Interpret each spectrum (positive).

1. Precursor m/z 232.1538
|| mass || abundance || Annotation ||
|| 144.0807 || 1181 || C10H10N+ (CH12O4 lost) ||
|| 145.0841 || 2947 ||  ||
|| 147.0999 || 1110 ||  ||
|| 168.1380 || 6255 || C10H18NO+ (CH2O2 + H2O lost) ||
|| 186.0578 || 506 ||  ||
|| 186.1109 || 836 ||  ||
|| 186.1486 || 10000 || C10H20NO2+ (CH2O2 lost) ||
|| 196.1329 || 621 || C11H18NO2+ (2 H2O lost) ||
|| 214.1434 || 1217 || C11H20NO3+ (H2O lost) ||
|| 232.1514 || 1267 || C11H22NO4+ precursor ||
Annotation: Ion formula C11H22NO4+; adduct and structure open. Likely class: Carboxylic acids and derivatives. RT = 9.0 min

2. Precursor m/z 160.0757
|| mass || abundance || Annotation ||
|| 113.9636 || 505 ||  ||
|| 117.0571 || 271 || C8H7N+• ||
|| 130.0650 || 729 || C9H8N+ (CH2O lost) ||
|| 131.9739 || 237 ||  ||
|| 132.0443 || 213 || C8H6NO+ (C2H4 lost) ||
|| 132.0806 || 2131 || C9H10N+ (CO lost) ||
|| 145.0521 || 901 || C9H7NO+• ||
|| 148.0754 || 809 ||  ||
|| 158.0709 || 627 ||  ||
|| 160.0755 || 10000 ||  ||
Annotation: Ion formula C10H10NO+; adduct and structure open. Likely class: Indoles and derivatives. RT = 8.9 min.
Possible structures for C10H11NO2 [M+H-H2O]+ (probability): 0.20 (4-methoxy-1H-indol-3-yl)methanol, COc1cccc2[nH]cc(CO)c12; 0.80 not listed

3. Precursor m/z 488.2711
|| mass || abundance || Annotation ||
|| 72.0807 || 4429 || C4H10N+ ||
|| 86.0962 || 10000 || C5H12N+ ||
|| 102.0547 || 1689 || C4H8NO2+ ||
|| 129.0655 || 1963 || C5H9N2O2+ ||
|| 228.1339 || 2169 || C10H18N3O3+ ||
|| 231.1698 || 2052 || C11H23N2O3+ ||
|| 240.0978 || 3411 || C10H14N3O4+ ||
|| 243.1336 || 1808 || C11H19N2O4+ ||
|| 258.1080 || 4829 || C10H16N3O5+ ||
|| 357.1766 || 2998 || C15H25N4O6+ (C6H13NO2 lost) ||
Annotation: Ion C21H38N5O8+, likely [M+H]+ of C21H37N5O8; structure open. RT = 8.9 min

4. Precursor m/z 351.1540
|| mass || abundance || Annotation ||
|| 84.0808 || 878 || C5H10N+ ||
|| 148.0756 || 766 || C9H10NO+ ||
|| 166.0860 || 1917 || C9H12NO2+ (C8H11NO4 lost) ||
|| 168.0649 || 1443 || C8H10NO3+ (C9H13NO3 lost) ||
|| 170.0809 || 10000 || C8H12NO3+ (C9H11NO3 lost) ||
|| 182.0810 || 8037 || C9H12NO3+ (C8H11NO3 lost) ||
|| 194.0812 || 1549 || C10H12NO3+ (C7H11NO3 lost) ||
|| 305.1510 || 849 ||  ||
|| 333.1433 || 2473 || C17H21N2O5+ (H2O lost) ||
|| 351.1526 || 1887 || C17H23N2O6+ precursor ||
Annotation: Ion formula C17H23N2O6+; adduct and structure open. RT = 8.8 min

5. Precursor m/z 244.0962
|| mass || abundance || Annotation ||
|| 79.0541 || 123 || C6H7+ (C8H7NO3 lost) ||
|| 96.0442 || 2927 || C5H6NO+ (C9H8O2 lost) ||
|| 103.0540 || 994 || C8H7+ (C6H7NO3 lost) ||
|| 105.0698 || 67 ||  ||
|| 107.0489 || 811 || C7H7O+ (C7H7NO2 lost) ||
|| 131.0489 || 2654 || C9H7O+ (C5H7NO2 lost) ||
|| 149.0594 || 708 || C9H9O2+ (C5H5NO lost) ||
|| 169.1330 || 110 ||  ||
|| 198.0912 || 69 ||  ||
|| 244.0962 || 10000 || C14H14NO3+ precursor ||
Annotation: Ion formula C14H14NO3+; adduct and structure open. Likely class: Phenylpropanoic acids. RT = 9.1 min.
Possible structures for C14H14NO3 [M]+ (probability): 0.30 2-(3-hydroxypyridin-1-ium-1-yl)-3-phenylpropanoate, O=C(O)C(Cc1ccccc1)[n+]1cccc(O)c1; 0.70 not listed

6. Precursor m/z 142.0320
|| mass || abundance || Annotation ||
|| 58.9952 || 585 || C2H3S+ (C4H5NO lost) ||
|| 68.0495 || 626 || C4H6N+ (C2H2OS lost) ||
|| 72.9370 || 640 ||  ||
|| 80.0493 || 6465 || C5H6N+ (CH2OS lost) ||
|| 96.0442 || 724 || C5H6NO+ (CH2S lost) ||
|| 108.0443 || 1359 || C6H6NO+ (H2S lost) ||
|| 113.9635 || 1115 ||  ||
|| 114.0370 || 4199 || C5H8NS+ (CO lost) ||
|| 131.9740 || 682 ||  ||
|| 142.0319 || 10000 || C6H8NOS+ precursor ||
Annotation: Ion formula C6H8NOS+; adduct and structure open. Possibly formed in the source. RT = 8.6 min

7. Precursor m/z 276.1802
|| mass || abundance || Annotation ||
|| 70.0651 || 4221 || C4H8N+ ||
|| 123.0440 || 1041 || C7H7O2+ (C6H19NO3 lost) ||
|| 134.0810 || 10000 || C5H12NO3+ (C8H14O2 lost) ||
|| 135.0799 || 991 || C9H11O+ (C4H15NO4 lost) ||
|| 163.0753 || 1615 || C10H11O2+ (C3H15NO3 lost) ||
|| 181.0852 || 1088 || C10H13O3+ (C3H13NO2 lost) ||
|| 212.1641 || 1681 || C12H22NO2+ (CH2O2 + H2O lost) ||
|| 258.1695 || 3381 || C13H24NO4+ (H2O lost) ||
|| 259.0989 || 3491 ||  ||
|| 276.1825 || 4619 || C13H26NO5+ precursor ||
Annotation: Ion C13H26NO5+, likely [M+H]+ of C13H25NO5; structure open. Likely class: Carboxylic acids and derivatives. RT = 9.2 min

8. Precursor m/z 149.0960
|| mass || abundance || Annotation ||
|| 79.0542 || 1604 || C6H7+ (C4H6O lost) ||
|| 93.0696 || 3149 || C7H9+ (C3H4O lost) ||
|| 103.0543 || 733 || C8H7+ (C2H6O lost) ||
|| 105.0698 || 1540 || C8H9+ (C2H4O lost) ||
|| 107.0852 || 3839 || C8H11+ (C2H2O lost) ||
|| 121.0281 || 2668 ||  ||
|| 121.0642 || 1639 || C8H9O+ (C2H4 lost) ||
|| 121.1009 || 1395 || C9H13+ (CO lost) ||
|| 131.0853 || 1122 || C10H11+ (H2O lost) ||
|| 149.0959 || 10000 || C10H13O+ precursor ||
Annotation: Ion formula C10H13O+; adduct and structure open. RT = 9.1 min

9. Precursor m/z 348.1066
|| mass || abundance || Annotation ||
|| 164.0703 || 1182 || C9H10NO2+ (C8H8O5 lost) ||
|| 203.1206 || 1506 ||  ||
|| 208.0600 || 3301 || C10H10NO4+ (C7H8O3 lost) ||
|| 240.1013 || 1768 || C15H14NO2+ (C2H4O5 lost) ||
|| 256.0954 || 1019 ||  ||
|| 268.0957 || 2178 || C16H14NO3+ (CH4O4 lost) ||
|| 284.0910 || 10000 || C16H14NO4+ (CH2O2 + H2O lost) ||
|| 302.1015 || 959 || C16H16NO5+ (CH2O2 lost) ||
|| 312.0829 || 2241 ||  ||
|| 330.0950 || 3164 ||  ||
Annotation: Ion C17H18NO7+, likely [M+H]+ of C17H17NO7; structure open. RT = 9.0 min

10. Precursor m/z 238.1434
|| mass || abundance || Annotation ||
|| 120.0807 || 2668 || C8H10N+ (C5H10O3 lost) ||
|| 174.1281 || 2676 || C12H16N+ (CH2O2 + H2O lost) ||
|| 192.0649 || 3511 ||  ||
|| 192.1011 || 1136 || C11H14NO2+ (C2H6O lost) ||
|| 192.1380 || 4939 || C12H18NO+ (CH2O2 lost) ||
|| 220.0611 || 1064 ||  ||
|| 220.0964 || 1635 ||  ||
|| 220.1152 || 1203 ||  ||
|| 220.1334 || 1639 || C13H18NO2+ (H2O lost) ||
|| 238.1433 || 10000 || C13H20NO3+ precursor ||
Annotation: Ion C13H20NO3+, likely [M+H]+ of C13H19NO3; structure open. Likely class: Carboxylic acids and derivatives. RT = 8.6 min.
Possible structures for C13H19NO3 [M+H]+ (probability): 0.11 CC(O)C(C)NC(Cc1ccccc1)C(=O)O (in silico); 0.89 not listed

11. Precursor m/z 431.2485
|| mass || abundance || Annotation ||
|| 72.0805 || 1334 || C4H10N+ ||
|| 86.0962 || 10000 || C5H12N+ ||
|| 143.1177 || 1025 || C7H15N2O+ ||
|| 171.1128 || 1686 || C8H15N2O2+ ||
|| 187.0709 || 1499 || C7H11N2O4+ ||
|| 189.1231 || 2334 || C8H17N2O3+ ||
|| 215.1387 || 4197 || C10H19N2O3+ ||
|| 229.1182 || 1562 || C10H17N2O4+ ||
|| 243.1332 || 4739 || C11H19N2O4+ (C8H16N2O3 lost) ||
|| 300.1544 || 2336 || C13H22N3O5+ (C6H13NO2 lost) ||
Annotation: Ion C19H35N4O7+, likely [M+H]+ of C19H34N4O7; structure open. Likely class: Polypeptides. RT = 9.2 min

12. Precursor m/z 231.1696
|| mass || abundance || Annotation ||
|| 70.0650 || 1814 || C4H8N+ (C7H15NO3 lost) ||
|| 72.0806 || 1706 || C4H10N+ (C7H13NO3 lost) ||
|| 86.0963 || 2248 || C5H12N+ (C6H11NO3 lost) ||
|| 115.0864 || 10000 || C5H11N2O+ (C6H12O2 lost) ||
|| 116.0703 || 1227 || C5H10NO2+ (C6H13NO lost) ||
|| 213.0547 || 1080 ||  ||
|| 213.1138 || 1060 ||  ||
|| 213.1597 || 1652 || C11H21N2O2+ (H2O lost) ||
|| 214.1437 || 1464 || C11H20NO3+ (NH3 lost) ||
|| 231.1671 || 1421 ||  ||
Annotation: Ion C11H23N2O3+, likely [M+H]+ of C11H22N2O3; structure open. Likely class: Carboxylic acids and derivatives. RT = 8.6 min.
Possible structures for C11H22N2O3 [M+H]+ (probability): 0.16 Ornithine-C6:0, CCCCCC(=O)NC(CCCN)C(=O)O; 0.11 CC(C)CCC(=O)NC(CCCN)C(=O)O (in silico); 0.73 not listed

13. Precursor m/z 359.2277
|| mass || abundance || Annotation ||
|| 72.0807 || 4800 || C4H10N+ ||
|| 86.0962 || 5103 || C5H12N+ ||
|| 118.0860 || 8848 || C5H12NO2+ ||
|| 132.1017 || 7202 || C6H14NO2+ ||
|| 182.1285 || 4543 || C9H16N3O+ (C7H15NO4 lost) ||
|| 183.1125 || 4751 || C9H15N2O2+ (C7H16N2O3 lost) ||
|| 196.1442 || 5107 || C10H18N3O+ (C6H13NO4 lost) ||
|| 197.1282 || 6001 || C10H17N2O2+ (C6H14N2O3 lost) ||
|| 214.1545 || 4062 || C10H20N3O2+ (C6H11NO3 lost) ||
|| 341.2173 || 10000 || C16H29N4O4+ (H2O lost) ||
Annotation: Ion C16H31N4O5+, likely [M+H]+ of C16H30N4O5; structure open. RT = 8.7 min.
Possible structures for C16H30N4O5 [M+H]+ (probability): 0.11 Gln-Leu-Val, CC(C)CC(NC(=O)C(N)CCC(N)=O)C(=O)NC(C(=O)O)C(C)C; 0.08 Gln-Ile-Val, CCC(C)C(NC(=O)C(N)CCC(N)=O)C(=O)NC(C(=O)O)C(C)C; 0.81 not listed

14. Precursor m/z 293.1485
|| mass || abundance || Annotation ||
|| 116.0706 || 720 || C5H10NO2+ (C10H11NO2 lost) ||
|| 144.0806 || 3105 || C10H10N+ (C5H11NO4 lost) ||
|| 167.0812 || 894 || C8H11N2O2+ (C7H10O2 lost) ||
|| 185.1070 || 1129 || C12H13N2+ (C3H8O4 lost) ||
|| 219.0283 || 1992 ||  ||
|| 234.1122 || 892 || C13H16NO3+ (C2H5NO lost) ||
|| 246.1125 || 727 || C14H16NO3+ (CH5NO lost) ||
|| 247.0232 || 1010 ||  ||
|| 275.1384 || 10000 || C15H19N2O3+ (H2O lost) ||
|| 293.1494 || 9683 || C15H21N2O4+ precursor ||
Annotation: Best ion formula, uncertain: C15H21N2O4+. RT = 8.8 min

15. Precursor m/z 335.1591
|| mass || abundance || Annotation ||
|| 70.0651 || 410 || C4H8N+ ||
|| 142.0861 || 10000 || C7H12NO2+ (C10H11NO3 lost) ||
|| 275.1384 || 1229 || C15H19N2O3+ (C2H4O2 lost) ||
|| 335.1593 || 4238 || C17H23N2O5+ precursor ||
Annotation: Ion C17H23N2O5+, likely [M+H]+ of C17H22N2O5; structure open. RT = 8.7 min

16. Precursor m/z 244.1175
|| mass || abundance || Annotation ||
|| 86.0962 || 500 || C5H12N+ (C6H6O5 lost) ||
|| 134.0597 || 546 || C8H8NO+ (C3H10O4 lost) ||
|| 152.0704 || 2434 || C8H10NO2+ (C3H8O3 lost) ||
|| 162.0548 || 1389 || C9H8NO2+ (C2H10O3 lost) ||
|| 166.0861 || 1398 || C9H12NO2+ (C2H6O3 lost) ||
|| 180.0652 || 2627 || C9H10NO3+ (C2H8O2 lost) ||
|| 184.0965 || 457 || C9H14NO3+ (C2H4O2 lost) ||
|| 194.0811 || 2224 || C10H12NO3+ (CH6O2 lost) ||
|| 212.0914 || 10000 || C10H14NO4+ (CH4O lost) ||
|| 244.1160 || 737 || C11H18NO5+ precursor ||
Annotation: Ion C11H18NO5+, likely [M+H]+ of C11H17NO5; structure open. RT = 8.8 min

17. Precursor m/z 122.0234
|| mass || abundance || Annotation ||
|| 53.0025 || 148 ||  ||
|| 56.0497 || 2986 ||  ||
|| 66.0338 || 213 || C4H4N+ (C2O2 lost) ||
|| 79.0541 || 212 ||  ||
|| 82.0289 || 124 ||  ||
|| 94.0286 || 4282 || C5H4NO+ (CO lost) ||
|| 94.0651 || 123 ||  ||
|| 97.0078 || 152 ||  ||
|| 105.0336 || 181 ||  ||
|| 122.0236 || 10000 || C6H4NO2+ precursor ||
Annotation: Ion formula C6H4NO2+; adduct and structure open. RT = 8.7 min

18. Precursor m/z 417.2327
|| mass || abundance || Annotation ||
|| 72.0807 || 8945 || C4H10N+ ||
|| 86.0962 || 4792 || C5H12N+ ||
|| 132.1018 || 3269 || C6H14NO2+ ||
|| 189.1226 || 3020 || C8H17N2O3+ ||
|| 201.1230 || 10000 || C9H17N2O3+ ||
|| 203.1385 || 2913 || C9H19N2O3+ ||
|| 215.1018 || 3010 || C9H15N2O4+ ||
|| 229.1176 || 8994 || C10H17N2O4+ (C8H16N2O3 lost) ||
|| 286.1392 || 3149 || C12H20N3O5+ (C6H13NO2 lost) ||
|| 417.2343 || 2374 || C18H33N4O7+ precursor ||
Annotation: Ion C18H33N4O7+, likely [M+H]+ of C18H32N4O7; structure open. RT = 8.7 min

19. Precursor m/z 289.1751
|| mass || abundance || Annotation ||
|| 124.0756 || 2563 || C7H10NO+ (C6H15NO4 lost) ||
|| 129.1025 || 3064 || C6H13N2O+ (C7H12O4 lost) ||
|| 130.1060 || 2031 ||  ||
|| 130.1224 || 4119 || C7H16NO+ (C6H9NO4 lost) ||
|| 141.1021 || 3943 || C7H13N2O+ (C6H12O4 lost) ||
|| 143.1180 || 2021 || C7H15N2O+ (C6H10O4 lost) ||
|| 144.1216 || 2026 ||  ||
|| 187.1075 || 10000 || C8H15N2O3+ (C5H10O2 lost) ||
|| 261.1601 || 2246 ||  ||
|| 271.1657 || 2715 || C13H23N2O4+ (H2O lost) ||
Annotation: Ion C13H25N2O5+, likely [M+H]+ of C13H24N2O5; structure open. RT = 8.9 min

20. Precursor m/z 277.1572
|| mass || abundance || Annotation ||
|| 61.0106 || 250 ||  ||
|| 70.0651 || 1830 || C4H8N+ ||
|| 118.0683 || 10000 || C5H12NS+ (C7H13NO3 lost) ||
|| 120.0805 || 787 || C8H10N+ (C4H15NO3S lost) ||
|| 231.1124 || 601 ||  ||
|| 259.1074 || 399 ||  ||
|| 277.1572 || 2539 || C12H25N2O3S+ precursor ||
Annotation: Ion C12H25N2O3S+, likely [M+H]+ of C12H24N2O3S; structure open. Likely class: Carboxylic acids and derivatives. RT = 9.1 min

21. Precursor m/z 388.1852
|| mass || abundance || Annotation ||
|| 70.0651 || 2773 || C4H8N+ ||
|| 86.0963 || 248 || C5H12N+ ||
|| 89.0595 || 2578 ||  ||
|| 112.0868 || 1224 || C5H10N3+ ||
|| 133.0858 || 2520 ||  ||
|| 177.1122 || 797 ||  ||
|| 352.1649 || 498 || C20H22N3O3+ (2 H2O lost) ||
|| 370.1751 || 2334 || C20H24N3O4+ (H2O lost) ||
|| 371.2267 || 884 ||  ||
|| 388.1854 || 10000 || C20H26N3O5+ precursor ||
Annotation: C20H26N3O5+ fits the precursor and fragments; [M+H]+ of C20H25N3O5. Structure not assigned. RT = 9.0 min

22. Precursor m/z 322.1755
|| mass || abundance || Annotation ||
|| 98.0600 || 4619 || C5H8NO+ ||
|| 126.0547 || 5410 || C6H8NO2+ (C10H16N2O2 lost) ||
|| 138.0912 || 2832 || C8H12NO+ (C8H12N2O3 lost) ||
|| 168.0655 || 2280 || C8H10NO3+ (C8H14N2O lost) ||
|| 181.0969 || 10000 || C9H13N2O2+ (C7H11NO2 lost) ||
|| 185.0919 || 4312 || C8H13N2O3+ (C8H11NO lost) ||
|| 258.1597 || 1019 || C15H20N3O+ (CH2O2 + H2O lost) ||
|| 259.1425 || 1315 ||  ||
|| 276.1701 || 3921 || C15H22N3O2+ (CH2O2 lost) ||
|| 322.1748 || 5610 || C16H24N3O4+ precursor ||
Annotation: Ion formula C16H24N3O4+; adduct and structure open. RT = 8.9 min

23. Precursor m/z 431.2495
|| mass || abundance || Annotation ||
|| 72.0808 || 1768 || C4H10N+ ||
|| 86.0963 || 10000 || C5H12N+ ||
|| 189.1229 || 1722 || C8H17N2O3+ ||
|| 201.1232 || 2252 || C9H17N2O3+ ||
|| 203.1392 || 1957 || C9H19N2O3+ ||
|| 215.1391 || 3916 || C10H19N2O3+ ||
|| 229.1189 || 1910 || C10H17N2O4+ ||
|| 229.1537 || 1934 || C11H21N2O3+ ||
|| 243.1336 || 4895 || C11H19N2O4+ (C8H16N2O3 lost) ||
|| 314.1697 || 1267 || C14H24N3O5+ (C5H11NO2 lost) ||
Annotation: Ion C19H35N4O7+, likely [M+H]+ of C19H34N4O7; structure open. RT = 8.6 min.
Possible structures for C19H34N4O7 [M+H]+ (probability): 0.11 CC(C)CC(N)C(=O)NC(CCC(=O)O)C(=O)NC(C)C(=O)NC(C(=O)O)C(C)C (in silico); 0.89 not listed

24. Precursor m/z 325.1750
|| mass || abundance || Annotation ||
|| 84.0807 || 1396 || C5H10N+ ||
|| 101.0597 || 373 || C5H9O2+ ||
|| 112.0755 || 3567 || C6H10NO+ ||
|| 130.0861 || 9092 || C6H12NO2+ (C10H13NO3 lost) ||
|| 140.0704 || 5005 || C7H10NO2+ (C9H15NO3 lost) ||
|| 181.0972 || 504 || C9H13N2O2+ (C7H12O3 lost) ||
|| 182.1005 || 570 ||  ||
|| 225.1228 || 382 || C11H17N2O3+ (C5H8O2 lost) ||
|| 307.1642 || 1708 || C16H23N2O4+ (H2O lost) ||
|| 325.1758 || 10000 || C16H25N2O5+ precursor ||
Annotation: Best ion formula, uncertain: C16H25N2O5+. RT = 9.0 min

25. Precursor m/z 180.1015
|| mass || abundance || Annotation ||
|| 55.0545 || 1250 || C4H7+ (C6H7NO2 lost) ||
|| 80.0493 || 6230 || C5H6N+ (C5H8O2 lost) ||
|| 83.0490 || 708 || C5H7O+ (C5H7NO lost) ||
|| 94.0650 || 576 || C6H8N+ (C4H6O2 lost) ||
|| 101.0596 || 3672 || C5H9O2+ (C5H5N lost) ||
|| 108.0442 || 701 || C6H6NO+ (C4H8O lost) ||
|| 122.0599 || 632 || C7H8NO+ (C3H6O lost) ||
|| 150.0911 || 977 || C9H12NO+ (CH2O lost) ||
|| 152.0704 || 2142 || C8H10NO2+ (C2H4 lost) ||
|| 180.1015 || 10000 || C10H14NO2+ precursor ||
Annotation: Ion formula C10H14NO2+; adduct and structure open. Possibly formed in the source. RT = 8.9 min

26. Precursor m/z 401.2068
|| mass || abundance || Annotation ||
|| 70.0652 || 450 || C4H8N+ ||
|| 72.0807 || 2715 || C4H10N+ ||
|| 86.0963 || 1298 || C5H12N+ ||
|| 116.0703 || 548 || C5H10NO2+ ||
|| 338.1744 || 2515 || C21H24NO3+ (CH5NO2 lost) ||
|| 355.2011 || 2430 || C21H27N2O3+ (CH2O2 lost) ||
|| 366.1688 || 3416 || C22H24NO4+ (H2O + NH3 lost) ||
|| 383.1960 || 3928 || C22H27N2O4+ (H2O lost) ||
|| 384.1803 || 1677 || C22H26NO5+ (NH3 lost) ||
|| 401.2069 || 10000 || C22H29N2O5+ precursor ||
Annotation: Ion C22H29N2O5+, likely [M+H]+ of C22H28N2O5; structure open. RT = 9.0 min

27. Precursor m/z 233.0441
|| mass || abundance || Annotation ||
|| 91.0541 || 533 ||  ||
|| 115.0542 || 550 || C9H7+ (C3H2O5 lost) ||
|| 133.0646 || 934 || C9H9O+ (C3O4 lost) ||
|| 161.0595 || 10000 || C10H9O2+ (C2O3 lost) ||
|| 187.0386 || 1732 || C11H7O3+ (CH2O2 lost) ||
|| 187.0747 || 1644 ||  ||
|| 191.0336 || 7520 || C10H7O4+ (C2H2O lost) ||
|| 205.0494 || 575 || C11H9O4+ (CO lost) ||
|| 215.0335 || 818 || C12H7O4+ (H2O lost) ||
|| 233.0435 || 4126 || C12H9O5+ precursor ||
Annotation: Ion formula C12H9O5+; adduct and structure open. RT = 8.8 min

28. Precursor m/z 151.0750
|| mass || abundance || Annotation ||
|| 67.0543 || 548 || C5H7+ (C4H4O2 lost) ||
|| 91.0541 || 521 || C7H7+ (C2H4O2 lost) ||
|| 95.0489 || 531 || C6H7O+ (C3H4O lost) ||
|| 95.0853 || 788 || C7H11+ (C2O2 lost) ||
|| 105.0697 || 1519 || C8H9+ (CH2O2 lost) ||
|| 123.0438 || 4885 || C7H7O2+ (C2H4 lost) ||
|| 123.0802 || 1847 || C8H11O+ (CO lost) ||
|| 128.0191 || 1422 ||  ||
|| 133.0645 || 836 || C9H9O+ (H2O lost) ||
|| 151.0751 || 10000 || C9H11O2+ precursor ||
Annotation: Ion formula C9H11O2+; adduct and structure open. RT = 8.7 min

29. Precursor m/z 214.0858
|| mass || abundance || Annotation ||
|| 130.0650 || 228 ||  ||
|| 154.0648 || 4319 || C11H8N+ (C2H4O2 lost) ||
|| 168.0804 || 10000 || C12H10N+ (CH2O2 lost) ||
|| 169.0882 || 567 ||  ||
|| 170.0959 || 746 || C12H12N+ (CO2 lost) ||
|| 172.0752 || 827 || C11H10NO+ (C2H2O lost) ||
|| 196.0753 || 1305 || C13H10NO+ (H2O lost) ||
|| 214.0858 || 5391 || C13H12NO2+ precursor ||
Annotation: Ion C13H12NO2+, likely [M+H]+ of C13H11NO2; structure open. RT = 9.1 min

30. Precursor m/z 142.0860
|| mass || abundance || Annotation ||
|| 72.9370 || 1984 ||  ||
|| 79.0541 || 1597 || C6H7+ (CH5NO2 lost) ||
|| 81.0697 || 1825 || C6H9+ (CH3NO2 lost) ||
|| 97.0647 || 4304 || C6H9O+ (CH3NO lost) ||
|| 97.1010 || 1833 ||  ||
|| 113.9635 || 4177 ||  ||
|| 118.9675 || 2507 ||  ||
|| 125.0595 || 10000 || C7H9O2+ (NH3 lost) ||
|| 131.9742 || 2551 ||  ||
|| 142.0861 || 6709 || C7H12NO2+ precursor ||
Annotation: Ion formula C7H12NO2+; adduct and structure open. RT = 8.9 min

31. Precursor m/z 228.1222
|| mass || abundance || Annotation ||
|| 85.0646 || 278 ||  ||
|| 86.0962 || 411 || C5H12N+ (C6H6O4 lost) ||
|| 87.0995 || 298 ||  ||
|| 98.0599 || 1411 || C5H8NO+ (C6H10O3 lost) ||
|| 154.1221 || 434 || C9H16NO+ (C2H2O3 lost) ||
|| 182.1172 || 10000 || C10H16NO2+ (CH2O2 lost) ||
|| 210.1120 || 446 || C11H16NO3+ (H2O lost) ||
|| 228.1209 || 2212 || C11H18NO4+ precursor ||
Annotation: Ion C11H18NO4+, likely [M+H]+ of C11H17NO4; structure open. Likely class: Carboxylic acids and derivatives. RT = 9.1 min

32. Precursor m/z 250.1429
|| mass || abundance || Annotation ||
|| 123.0911 || 243 ||  ||
|| 164.0379 || 106 ||  ||
|| 166.0529 || 163 ||  ||
|| 186.1123 || 354 || C9H16NO3+ (C5H4 lost) ||
|| 190.1223 || 213 || C12H16NO+ (C2H4O2 lost) ||
|| 192.1015 || 3389 || C11H14NO2+ (C3H6O lost) ||
|| 204.0647 || 157 ||  ||
|| 232.0960 || 112 ||  ||
|| 235.1201 || 511 || C13H17NO3+• ||
|| 250.1425 || 10000 || C14H20NO3+ precursor ||
Annotation: Ion formula C14H20NO3+; adduct and structure open. RT = 8.8 min

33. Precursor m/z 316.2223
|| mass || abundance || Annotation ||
|| 72.0807 || 3882 || C4H10N+ ||
|| 86.0962 || 10000 || C5H12N+ ||
|| 116.0704 || 3223 || C5H10NO2+ ||
|| 171.1489 || 5347 || C9H19N2O+ (C6H11NO3 lost) ||
|| 173.1282 || 1918 || C8H17N2O2+ (C7H13NO2 lost) ||
|| 199.1438 || 2637 || C10H19N2O2+ (C5H11NO2 lost) ||
|| 199.1802 || 6743 || C11H23N2O+ (C4H7NO3 lost) ||
|| 203.1387 || 2654 || C9H19N2O3+ (C6H11NO lost) ||
|| 217.1543 || 786 || C10H21N2O3+ (C5H9NO lost) ||
|| 227.1749 || 2610 || C12H23N2O2+ (C3H7NO2 lost) ||
Annotation: Ion C15H30N3O4+, likely [M+H]+ of C15H29N3O4; structure open. RT = 8.6 min

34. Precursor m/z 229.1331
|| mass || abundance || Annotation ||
|| 70.0652 || 3271 || C4H8N+ (C10H9NO lost) ||
|| 72.0807 || 937 || C4H10N+ (C10H7NO lost) ||
|| 86.0963 || 1902 || C5H12N+ (C9H5NO lost) ||
|| 102.0549 || 561 ||  ||
|| 105.0698 || 10000 || C8H9+ (C6H8N2O lost) ||
|| 116.0704 || 1060 ||  ||
|| 126.0370 || 534 ||  ||
|| 183.1125 || 1113 ||  ||
|| 201.1230 || 2227 ||  ||
|| 229.1332 || 8867 || C14H17N2O+ precursor ||
Annotation: Ion formula C14H17N2O+; adduct and structure open. This ion alone may not settle the call. RT = 8.9 min

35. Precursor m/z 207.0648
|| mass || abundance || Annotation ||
|| 123.0438 || 1968 || C7H7O2+ (C4H4O2 lost) ||
|| 133.0646 || 717 || C9H9O+ (C2H2O3 lost) ||
|| 137.0231 || 568 || C7H5O3+ (C4H6O lost) ||
|| 147.0438 || 574 || C9H7O2+ (C2H4O2 lost) ||
|| 149.0595 || 976 || C9H9O2+ (C2H2O2 lost) ||
|| 151.0751 || 1704 || C9H11O2+ (C2O2 lost) ||
|| 161.0594 || 9585 || C10H9O2+ (CH2O2 lost) ||
|| 179.0699 || 10000 || C10H11O3+ (CO lost) ||
|| 189.0540 || 453 || C11H9O3+ (H2O lost) ||
|| 207.0646 || 3235 || C11H11O4+ precursor ||
Annotation: Ion formula C11H11O4+; adduct and structure open. RT = 8.7 min

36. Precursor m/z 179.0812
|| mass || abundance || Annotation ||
|| 105.0698 || 161 ||  ||
|| 109.0759 || 357 || C6H9N2+ (C3H2O2 lost) ||
|| 119.0852 || 168 ||  ||
|| 133.0646 || 248 ||  ||
|| 133.1010 || 131 ||  ||
|| 135.0631 || 689 ||  ||
|| 136.0630 || 260 ||  ||
|| 151.0386 || 168 ||  ||
|| 164.0577 || 5317 || C8H8N2O2+• ||
|| 179.0811 || 10000 || C9H11N2O2+ precursor ||
Annotation: Ion formula C9H11N2O2+; adduct and structure open. RT = 8.6 min

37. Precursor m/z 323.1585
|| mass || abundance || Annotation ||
|| 84.0809 || 1332 || C5H10N+ ||
|| 130.0862 || 1196 || C6H12NO2+ (C10H11NO3 lost) ||
|| 136.0760 || 1761 || C8H10NO+ (C8H13NO4 lost) ||
|| 142.0860 || 2106 || C7H12NO2+ (C9H11NO3 lost) ||
|| 143.0940 || 1056 ||  ||
|| 154.0860 || 10000 || C8H12NO2+ (C8H11NO3 lost) ||
|| 164.0703 || 7183 || C9H10NO2+ (C7H13NO3 lost) ||
|| 182.0812 || 4216 || C9H12NO3+ (C7H11NO2 lost) ||
|| 305.1500 || 1849 || C16H21N2O4+ (H2O lost) ||
|| 323.1592 || 4575 || C16H23N2O5+ precursor ||
Annotation: Ion formula C16H23N2O5+; adduct and structure open. RT = 8.8 min

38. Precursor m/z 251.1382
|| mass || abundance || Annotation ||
|| 84.0807 || 528 || C5H10N+ (C8H9NO3 lost) ||
|| 146.0963 || 5679 || C10H12N+ (C3H7NO3 lost) ||
|| 148.1120 || 400 ||  ||
|| 160.1115 || 562 || C11H14N+ (C2H5NO3 lost) ||
|| 187.1231 || 2842 || C12H15N2+ (CH2O2 + H2O lost) ||
|| 188.1068 || 2681 || C12H14NO+ (CH5NO2 lost) ||
|| 205.1333 || 10000 || C12H17N2O+ (CH2O2 lost) ||
|| 209.1277 || 1200 || C11H17N2O2+ (C2H2O lost) ||
|| 233.1170 || 265 ||  ||
|| 251.1386 || 6289 || C13H19N2O3+ precursor ||
Annotation: Ion C13H19N2O3+, likely [M+H]+ of C13H18N2O3; structure open. RT = 8.9 min

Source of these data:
Source: Homo sapiens
Preparation in this study: UHPLC-MS/MS on Vanquish with Q-Exactive Orbitrap, positive polarity, data-dependent MS2 with different intensity/exclusion settings (IE0, IE1, IE2); pooled reference materials.
Method: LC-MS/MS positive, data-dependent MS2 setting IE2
Material: stool
Treatment: omnivore diet
Extract: wet
Study: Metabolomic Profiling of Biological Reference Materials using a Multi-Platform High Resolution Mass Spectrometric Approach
Keywords: Metabolomics, Biofluid
